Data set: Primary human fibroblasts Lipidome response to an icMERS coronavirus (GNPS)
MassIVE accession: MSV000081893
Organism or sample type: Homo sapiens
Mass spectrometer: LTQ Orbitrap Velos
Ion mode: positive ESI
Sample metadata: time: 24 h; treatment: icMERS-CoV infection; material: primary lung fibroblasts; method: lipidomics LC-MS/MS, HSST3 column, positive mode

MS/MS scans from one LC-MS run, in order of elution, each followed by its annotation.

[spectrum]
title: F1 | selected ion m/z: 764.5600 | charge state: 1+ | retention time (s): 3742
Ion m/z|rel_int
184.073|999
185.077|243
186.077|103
ether phosphatidylcholine; PC O-36:6; C44H78NO7P; [M+H]+.
Peaks:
  184.073 C5H15NO4P+

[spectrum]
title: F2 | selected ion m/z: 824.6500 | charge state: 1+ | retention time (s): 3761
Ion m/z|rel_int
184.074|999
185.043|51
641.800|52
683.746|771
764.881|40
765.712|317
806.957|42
ether phosphatidylcholine; PC O-40:4; C48H90NO7P; [M+H]+.

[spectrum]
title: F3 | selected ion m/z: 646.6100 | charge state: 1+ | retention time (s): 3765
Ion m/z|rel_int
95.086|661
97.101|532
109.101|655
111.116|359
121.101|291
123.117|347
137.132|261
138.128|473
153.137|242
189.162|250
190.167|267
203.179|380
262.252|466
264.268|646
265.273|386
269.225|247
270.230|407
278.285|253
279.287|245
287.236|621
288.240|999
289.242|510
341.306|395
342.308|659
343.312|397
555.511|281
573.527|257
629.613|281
[M+H]+ of Cer 42:3;O2, C42H79NO3 (rule-based lipid annotation).
Peaks:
  573.527 C38H69O3+
  341.306 C21H41O3+
  287.236 C20H31O+
  278.285 C19H36N+
  269.225 C20H29+
  264.268 C18H34N+
  262.252 C18H32N+
  203.179 C15H23+
  189.162 C14H21+
  138.128 C9H16N+
  137.132 C10H17+
  123.117 C9H15+
  121.101 C9H13+
  111.116 C8H15+
  109.101 C8H13+
  97.101 C7H13+
  95.086 C7H11+

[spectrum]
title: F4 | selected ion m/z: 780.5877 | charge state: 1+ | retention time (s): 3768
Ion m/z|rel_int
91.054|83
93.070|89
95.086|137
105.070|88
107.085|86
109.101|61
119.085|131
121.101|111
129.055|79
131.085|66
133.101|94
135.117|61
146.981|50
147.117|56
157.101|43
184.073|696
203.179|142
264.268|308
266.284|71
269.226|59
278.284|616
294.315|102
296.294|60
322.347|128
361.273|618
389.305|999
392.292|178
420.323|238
Ion formula C45H83NO7P+; adduct and structure open. Likely class: Glycerophospholipids.
Peaks:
  389.305 C25H41O3+
  361.273 C23H37O3+
  322.347 C22H44N+
  296.294 C19H38NO+
  294.315 C20H40N+
  278.284 C19H36N+
  269.226 C20H29+
  266.284 C18H36N+
  264.268 C18H34N+
  203.179 C15H23+
  184.073 C5H15NO4P+
  157.101 C12H13+
  147.117 C11H15+
  135.117 C10H15+
  133.101 C10H13+
  131.085 C10H11+
  129.055 C6H9O3+
  121.101 C9H13+
  119.085 C9H11+
  109.101 C8H13+
  107.085 C8H11+
  105.070 C8H9+
  95.086 C7H11+
  93.070 C7H9+
  91.054 C7H7+

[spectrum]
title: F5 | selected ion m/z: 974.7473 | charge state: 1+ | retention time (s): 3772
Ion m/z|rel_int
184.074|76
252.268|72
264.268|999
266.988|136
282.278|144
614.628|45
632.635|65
Likely formula C54H103NO13 ([M+H]+, ion C54H104NO13+). Likely class: Sphingolipids.
Structure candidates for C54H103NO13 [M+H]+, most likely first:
  CCCCCCCCCCCCCC=CC(O)C(COC1OC(CO)C(O)C(O)C1OC1OC(CO)C(O)C(O)C1O)NC(=O)CCCCCCCCCCCCCCCCCCCCCCC (0.13)
  CCCCCCCCCCCCCC=CC(O)C(COC1OC(CO)C(O)C(OC2OC(CO)C(O)C(O)C2O)C1O)NC(=O)CCCCCCCCCCCCCCCCCCCCCCC (0.12)
  other (0.75)
Peaks:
  632.635 C42H82NO2+
  614.628 C42H80NO+
  282.278 C18H36NO+
  264.268 C18H34N+
  252.268 C17H34N+

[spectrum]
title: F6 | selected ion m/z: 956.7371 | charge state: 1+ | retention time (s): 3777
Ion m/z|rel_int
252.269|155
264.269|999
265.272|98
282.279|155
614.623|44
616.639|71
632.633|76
Likely formula C54H103NO13 ([M+H-H2O]+, ion C54H102NO12+). Likely class: Sphingolipids.
Peaks:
  632.633 C42H82NO2+
  616.639 C42H82NO+
  614.623 C42H80NO+
  282.279 C18H36NO+
  264.269 C18H34N+
  252.269 C17H34N+

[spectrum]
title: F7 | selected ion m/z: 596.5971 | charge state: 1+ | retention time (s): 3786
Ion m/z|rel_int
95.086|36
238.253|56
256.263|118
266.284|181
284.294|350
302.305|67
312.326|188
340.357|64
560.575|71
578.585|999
Likely formula C38H77NO3 ([M+H]+, ion C38H78NO3+). Likely class: Sphingolipids.
Peaks:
  578.585 C38H76NO2+
  560.575 C38H74NO+
  340.357 C22H46NO+
  312.326 C20H42NO+
  302.305 C18H40NO2+
  284.294 C18H38NO+
  266.284 C18H36N+
  256.263 C16H34NO+
  238.253 C16H32N+

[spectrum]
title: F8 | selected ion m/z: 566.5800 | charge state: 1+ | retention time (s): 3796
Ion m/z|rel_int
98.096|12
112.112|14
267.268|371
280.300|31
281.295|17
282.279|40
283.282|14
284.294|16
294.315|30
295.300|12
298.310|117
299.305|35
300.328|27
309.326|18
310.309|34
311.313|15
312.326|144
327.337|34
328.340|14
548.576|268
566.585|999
Likely formula C37H75NO2 ([M+H]+, ion C37H76NO2+).
Peaks:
  566.585 C37H76NO2+ precursor
  548.576 C37H74NO+
  312.326 C20H42NO+
  310.309 C20H40NO+
  300.328 C19H42NO+
  298.310 C19H40NO+
  294.315 C20H40N+
  284.294 C18H38NO+
  282.279 C18H36NO+
  280.300 C19H38N+
  267.268 C18H35O+

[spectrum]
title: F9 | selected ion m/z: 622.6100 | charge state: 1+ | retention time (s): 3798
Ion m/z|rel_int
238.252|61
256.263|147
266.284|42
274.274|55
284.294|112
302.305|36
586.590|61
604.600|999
Likely formula C40H79NO3 ([M+H]+, ion C40H80NO3+). Likely class: Sphingolipids.
Peaks:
  604.600 C40H78NO2+
  586.590 C40H76NO+
  284.294 C18H38NO+
  274.274 C16H36NO2+
  266.284 C18H36N+
  256.263 C16H34NO+
  238.252 C16H32N+

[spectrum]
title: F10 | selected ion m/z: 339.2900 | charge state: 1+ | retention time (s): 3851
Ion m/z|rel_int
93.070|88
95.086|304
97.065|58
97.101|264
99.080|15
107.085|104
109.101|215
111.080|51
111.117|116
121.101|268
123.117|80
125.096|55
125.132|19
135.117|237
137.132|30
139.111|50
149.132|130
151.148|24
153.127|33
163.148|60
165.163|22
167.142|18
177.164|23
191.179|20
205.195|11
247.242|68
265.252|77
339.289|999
Ion formula C21H39O3+; adduct and structure open.
Peaks:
  339.289 C21H39O3+ precursor
  265.252 C18H33O+
  247.242 C18H31+
  191.179 C14H23+
  177.164 C13H21+
  167.142 C11H19O+
  165.163 C12H21+
  163.148 C12H19+
  153.127 C10H17O+
  151.148 C11H19+
  149.132 C11H17+
  139.111 C9H15O+
  137.132 C10H17+
  135.117 C10H15+
  125.132 C9H17+
  125.096 C8H13O+
  123.117 C9H15+
  121.101 C9H13+
  111.117 C8H15+
  111.080 C7H11O+
  109.101 C8H13+
  107.085 C8H11+
  99.080 C6H11O+
  97.101 C7H13+
  97.065 C6H9O+
  95.086 C7H11+
  93.070 C7H9+

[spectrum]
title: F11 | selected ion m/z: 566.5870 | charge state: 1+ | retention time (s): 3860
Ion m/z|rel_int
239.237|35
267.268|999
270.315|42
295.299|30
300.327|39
Ion formula C37H76NO2+; adduct and structure open.
Peaks:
  270.315 C18H40N+
  267.268 C18H35O+

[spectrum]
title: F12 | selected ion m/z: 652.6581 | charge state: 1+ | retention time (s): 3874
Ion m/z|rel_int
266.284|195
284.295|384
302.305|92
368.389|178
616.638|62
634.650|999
[M+H]+ of Cer 42:0;O2, C42H85NO3; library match, given at the level the spectrum supports.
Peaks:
  634.650 C42H84NO2+
  616.638 C42H82NO+
  368.389 C24H50NO+
  302.305 C18H40NO2+
  284.295 C18H38NO+
  266.284 C18H36N+

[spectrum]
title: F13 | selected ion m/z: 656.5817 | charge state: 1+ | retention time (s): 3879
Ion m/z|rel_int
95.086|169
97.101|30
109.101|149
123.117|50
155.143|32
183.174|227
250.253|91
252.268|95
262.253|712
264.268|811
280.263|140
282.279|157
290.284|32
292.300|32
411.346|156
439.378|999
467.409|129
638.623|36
Ion formula C39H78NO6+; adduct and structure open. Likely class: Glycerolipids.
Peaks:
  467.409 C29H55O4+
  439.378 C27H51O4+
  411.346 C25H47O4+
  282.279 C18H36NO+
  280.263 C18H34NO+
  264.268 C18H34N+
  262.253 C18H32N+
  252.268 C17H34N+
  250.253 C17H32N+
  183.174 C12H23O+
  123.117 C9H15+
  109.101 C8H13+
  95.086 C7H11+

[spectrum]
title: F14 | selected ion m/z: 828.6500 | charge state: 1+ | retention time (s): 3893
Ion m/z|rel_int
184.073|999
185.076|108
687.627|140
Ion formula C47H91NO8P+; adduct and structure open. Likely class: Glycerophospholipids.
Peaks:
  687.627 C45H83O4+
  184.073 C5H15NO4P+

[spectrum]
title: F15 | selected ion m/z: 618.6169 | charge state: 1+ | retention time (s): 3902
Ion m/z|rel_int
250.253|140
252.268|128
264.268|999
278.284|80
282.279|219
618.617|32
Ion formula C41H80NO2+; adduct and structure open. Likely class: Sphingolipids.
Peaks:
  618.617 C41H80NO2+ precursor
  282.279 C18H36NO+
  278.284 C19H36N+
  264.268 C18H34N+
  252.268 C17H34N+
  250.253 C17H32N+

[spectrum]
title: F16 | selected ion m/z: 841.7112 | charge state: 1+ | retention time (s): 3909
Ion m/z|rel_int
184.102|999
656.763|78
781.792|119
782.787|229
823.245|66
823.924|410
Unassigned.

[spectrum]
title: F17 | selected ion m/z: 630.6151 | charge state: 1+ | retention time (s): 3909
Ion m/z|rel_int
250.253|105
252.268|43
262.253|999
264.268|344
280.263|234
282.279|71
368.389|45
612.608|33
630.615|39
Cer 42:2;O2, C42H81NO3, [M+H-H2O]+; ceramide by its class-specific fragments.
Peaks:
  630.615 C42H80NO2+ precursor
  368.389 C24H50NO+
  282.279 C18H36NO+
  280.263 C18H34NO+
  264.268 C18H34N+
  262.253 C18H32N+
  252.268 C17H34N+
  250.253 C17H32N+

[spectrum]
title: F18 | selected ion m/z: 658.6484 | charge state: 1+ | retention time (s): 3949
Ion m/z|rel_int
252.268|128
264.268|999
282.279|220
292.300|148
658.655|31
Head-group and chain ions give ceramide: Cer 18:1;O2/26:1, C44H85NO3, [M+H-H2O]+.
Peaks:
  658.655 C44H84NO2+ precursor
  292.300 C20H38N+
  282.279 C18H36NO+
  264.268 C18H34N+
  252.268 C17H34N+

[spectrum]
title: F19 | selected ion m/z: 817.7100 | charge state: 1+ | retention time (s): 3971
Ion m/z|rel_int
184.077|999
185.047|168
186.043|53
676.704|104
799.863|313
Unassigned.

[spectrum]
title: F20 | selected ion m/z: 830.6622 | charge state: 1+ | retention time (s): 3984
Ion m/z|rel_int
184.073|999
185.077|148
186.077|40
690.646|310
Level 3: PC 39:1 | C47H92NO8P | [M+H]+.
Peaks:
  184.073 C5H15NO4P+

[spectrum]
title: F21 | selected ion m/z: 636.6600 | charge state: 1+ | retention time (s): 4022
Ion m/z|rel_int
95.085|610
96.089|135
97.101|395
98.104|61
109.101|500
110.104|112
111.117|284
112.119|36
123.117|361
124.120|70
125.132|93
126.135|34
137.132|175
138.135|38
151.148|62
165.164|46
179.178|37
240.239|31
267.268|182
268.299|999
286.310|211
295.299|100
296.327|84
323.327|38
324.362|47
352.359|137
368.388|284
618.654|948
Likely formula C42H85NO2 ([M+H]+, ion C42H86NO2+).
Structure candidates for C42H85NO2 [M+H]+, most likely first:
  N-(1-hydroxyoctadecan-2-yl)tetracosanamide, CCCCCCCCCCCCCCCCCCCCCCCC(=O)NC(CO)CCCCCCCCCCCCCCCC (0.13)
  N-[(2S,3R)-3-hydroxyoctadecan-2-yl]tetracosanamide, CCCCCCCCCCCCCCCCCCCCCCCC(=O)NC(C)C(O)CCCCCCCCCCCCCCC (0.04)
  other (0.83)
Peaks:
  618.654 C42H84NO+
  368.388 C24H50NO+
  352.359 C23H46NO+
  324.362 C22H46N+
  295.299 C20H39O+
  286.310 C18H40NO+
  268.299 C18H38N+
  267.268 C18H35O+
  165.164 C12H21+
  151.148 C11H19+
  137.132 C10H17+
  125.132 C9H17+
  123.117 C9H15+
  111.117 C8H15+
  109.101 C8H13+
  97.101 C7H13+
  95.085 C7H11+

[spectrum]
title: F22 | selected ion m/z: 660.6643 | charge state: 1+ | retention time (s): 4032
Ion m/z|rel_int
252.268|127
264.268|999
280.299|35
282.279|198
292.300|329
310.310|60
ceramide; Cer 44:1;O2; C44H87NO3; [M+H-H2O]+.
Peaks:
  310.310 C20H40NO+
  292.300 C20H38N+
  282.279 C18H36NO+
  264.268 C18H34N+
  252.268 C17H34N+
